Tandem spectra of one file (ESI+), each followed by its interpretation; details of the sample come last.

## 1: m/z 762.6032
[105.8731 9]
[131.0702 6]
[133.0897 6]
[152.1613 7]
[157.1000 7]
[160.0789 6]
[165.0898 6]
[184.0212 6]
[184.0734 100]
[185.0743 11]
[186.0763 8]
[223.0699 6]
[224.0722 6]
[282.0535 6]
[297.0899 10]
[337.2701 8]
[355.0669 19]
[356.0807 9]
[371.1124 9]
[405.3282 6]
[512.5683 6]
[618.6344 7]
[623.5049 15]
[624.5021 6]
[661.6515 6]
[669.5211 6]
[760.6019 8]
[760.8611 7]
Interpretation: PC 34:0, C42H84NO8P, [M+H]+; phosphatidylcholine by its class-specific fragments. Only the total of carbons and double bonds is known. Eluted at 12.7 min.
Fragment ions: 131.0702 C6H11O3+; 157.1000 C12H13+; 165.0898 C10H13O2+; 669.5211 C39H74O6P+

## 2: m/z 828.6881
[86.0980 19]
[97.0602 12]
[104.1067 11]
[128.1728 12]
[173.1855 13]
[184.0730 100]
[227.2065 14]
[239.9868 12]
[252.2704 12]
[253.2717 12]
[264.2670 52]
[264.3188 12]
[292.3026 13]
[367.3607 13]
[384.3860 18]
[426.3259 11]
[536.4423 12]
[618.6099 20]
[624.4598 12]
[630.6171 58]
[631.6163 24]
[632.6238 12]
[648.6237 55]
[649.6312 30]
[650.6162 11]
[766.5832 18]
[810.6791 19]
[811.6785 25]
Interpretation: Lipid: PC O-40:2 (C48H94NO7P, [M+H]+). Eluted at 11.6 min.
Fragment ions: 104.1067 C5H14NO+; 264.2670 C18H34N+; 536.4423 C29H63NO5P+; 630.6171 C42H80NO2+; 649.6312 C46H81O+

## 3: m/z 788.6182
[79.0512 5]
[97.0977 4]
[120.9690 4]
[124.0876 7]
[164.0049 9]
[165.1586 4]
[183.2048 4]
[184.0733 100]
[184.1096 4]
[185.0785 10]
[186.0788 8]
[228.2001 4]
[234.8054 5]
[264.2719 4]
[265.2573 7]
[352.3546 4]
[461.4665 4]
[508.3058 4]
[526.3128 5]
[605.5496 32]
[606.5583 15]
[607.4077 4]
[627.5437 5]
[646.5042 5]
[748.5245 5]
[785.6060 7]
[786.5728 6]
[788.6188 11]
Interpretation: PC 36:1, C44H86NO8P, [M+H]+; phosphatidylcholine by its class-specific fragments. Eluted at 12.0 min.
Fragment ions: 120.9690 C2H2O4P+; 184.1096 C6H19NO3P+; 352.3546 C23H46NO+; 508.3058 C24H47NO8P+; 605.5496 C39H73O4+; 627.5437 C38H76O4P+; 788.6188 precursor

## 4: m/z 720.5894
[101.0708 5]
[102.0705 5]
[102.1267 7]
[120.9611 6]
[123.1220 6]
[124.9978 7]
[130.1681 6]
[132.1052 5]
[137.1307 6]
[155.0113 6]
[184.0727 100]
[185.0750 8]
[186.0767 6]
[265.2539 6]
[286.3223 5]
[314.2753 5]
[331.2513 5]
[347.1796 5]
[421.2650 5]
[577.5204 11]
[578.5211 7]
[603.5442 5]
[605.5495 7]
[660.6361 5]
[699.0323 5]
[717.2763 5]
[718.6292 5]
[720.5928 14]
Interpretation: Level 3: PC O-32:0 | C40H82NO7P | [M+H]+. Sum composition; the individual chains are not resolved. Eluted at 12.5 min.
Fragment ions: 102.1267 C6H16N+; 265.2539 C18H33O+; 577.5204 C37H69O4+; 603.5442 C36H76O4P+; 605.5495 C39H73O4+; 720.5928 precursor

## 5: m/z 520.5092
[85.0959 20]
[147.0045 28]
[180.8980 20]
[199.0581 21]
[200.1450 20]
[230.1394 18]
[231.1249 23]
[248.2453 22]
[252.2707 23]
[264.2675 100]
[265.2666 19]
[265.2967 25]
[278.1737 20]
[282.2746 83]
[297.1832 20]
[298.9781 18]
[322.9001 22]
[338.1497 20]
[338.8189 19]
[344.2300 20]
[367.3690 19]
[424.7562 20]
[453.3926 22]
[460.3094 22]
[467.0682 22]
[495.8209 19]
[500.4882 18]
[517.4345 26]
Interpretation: [M+H-H2O]+ of Cer 18:1;O2/16:0, C34H67NO3 (rule-based lipid annotation). Double-bond positions are not determined. Eluted at 13.3 min.
Fragment ions: 264.2675 C18H34N+

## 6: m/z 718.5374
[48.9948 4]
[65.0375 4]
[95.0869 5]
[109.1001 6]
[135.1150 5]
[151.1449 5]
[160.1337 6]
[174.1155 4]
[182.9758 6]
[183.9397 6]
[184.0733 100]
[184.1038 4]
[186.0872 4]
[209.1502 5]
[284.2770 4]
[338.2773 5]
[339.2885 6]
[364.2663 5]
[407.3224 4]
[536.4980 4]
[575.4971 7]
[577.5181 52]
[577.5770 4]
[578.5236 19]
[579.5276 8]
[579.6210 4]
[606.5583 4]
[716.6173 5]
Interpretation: The ion is C39H77NO8P+. Likely class: Glycerophospholipids. Eluted at 13.1 min.
Fragment ions: 65.0375 C5H5+; 109.1001 C8H13+; 160.1337 C8H18NO2+; 339.2885 C21H39O3+; 577.5181 C37H69O4+

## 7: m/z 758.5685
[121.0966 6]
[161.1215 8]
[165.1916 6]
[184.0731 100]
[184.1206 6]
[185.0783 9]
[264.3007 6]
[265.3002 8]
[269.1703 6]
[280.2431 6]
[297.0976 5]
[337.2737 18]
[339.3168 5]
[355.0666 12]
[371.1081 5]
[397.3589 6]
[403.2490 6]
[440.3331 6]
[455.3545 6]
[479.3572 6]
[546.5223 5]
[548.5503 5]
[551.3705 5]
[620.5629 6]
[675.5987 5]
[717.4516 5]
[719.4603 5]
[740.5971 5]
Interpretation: Level 3: PC 34:2 | C42H80NO8P | [M+H]+. Eluted at 12.8 min.
Fragment ions: 337.2737 C21H37O3+; 403.2490 C24H35O5+; 546.5223 C36H68NO2+; 551.3705 C28H56O8P+; 620.5629 C39H74NO4+

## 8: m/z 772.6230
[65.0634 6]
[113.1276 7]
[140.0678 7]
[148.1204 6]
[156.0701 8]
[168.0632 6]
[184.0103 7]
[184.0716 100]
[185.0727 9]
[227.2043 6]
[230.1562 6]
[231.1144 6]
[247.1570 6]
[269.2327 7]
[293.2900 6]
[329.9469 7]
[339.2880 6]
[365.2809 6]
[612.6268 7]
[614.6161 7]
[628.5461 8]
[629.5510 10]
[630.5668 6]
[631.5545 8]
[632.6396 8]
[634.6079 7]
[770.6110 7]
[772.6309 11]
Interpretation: Lipid: PC O-36:2 (C44H86NO7P, [M+H]+). Eluted at 13.3 min.
Fragment ions: 231.1144 C11H20O3P+; 339.2880 C21H39O3+; 365.2809 C19H42O4P+; 612.6268 C39H82NO3+; 629.5510 C41H73O4+

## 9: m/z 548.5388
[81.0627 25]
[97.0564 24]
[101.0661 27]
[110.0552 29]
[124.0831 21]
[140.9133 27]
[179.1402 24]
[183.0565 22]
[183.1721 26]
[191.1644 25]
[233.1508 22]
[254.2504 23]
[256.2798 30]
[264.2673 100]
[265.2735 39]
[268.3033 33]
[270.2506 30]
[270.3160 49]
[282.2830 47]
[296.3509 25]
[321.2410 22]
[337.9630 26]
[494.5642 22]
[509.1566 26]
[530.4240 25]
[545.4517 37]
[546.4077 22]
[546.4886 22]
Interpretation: Level 3: Cer 18:1;O2/18:0 | C36H71NO3 | [M+H-H2O]+. Eluted at 12.1 min.
Fragment ions: 264.2673 C18H34N+; 270.3160 C18H40N+

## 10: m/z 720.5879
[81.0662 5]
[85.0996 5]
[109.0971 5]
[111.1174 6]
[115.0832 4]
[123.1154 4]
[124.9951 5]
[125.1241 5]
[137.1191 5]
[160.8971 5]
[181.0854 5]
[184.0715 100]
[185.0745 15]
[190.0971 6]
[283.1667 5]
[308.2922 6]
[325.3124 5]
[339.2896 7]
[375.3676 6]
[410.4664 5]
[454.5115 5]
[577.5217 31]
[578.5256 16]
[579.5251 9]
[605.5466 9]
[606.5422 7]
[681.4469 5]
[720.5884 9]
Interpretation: ether phosphatidylcholine; PC O-32:0; C40H82NO7P; [M+H]+. Sum composition; the individual chains are not resolved. Eluted at 13.0 min.
Fragment ions: 111.1174 C8H15+; 181.0854 C10H13O3+; 283.1667 C12H28O5P+; 339.2896 C21H39O3+; 577.5217 C37H69O4+; 578.5256 C33H73NO4P+; 605.5466 C39H73O4+; 606.5422 C38H72NO4+; 720.5884 precursor

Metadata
Species named by the depositors: Pseudomonas aeruginosa group
MS platform: maXis
Sample: setting: pH 5.5; health: cystic fibrosis; material: sputum culture in artificial CF medium
Study: WinCF pH Experiments
Keywords: cystic fibrosis
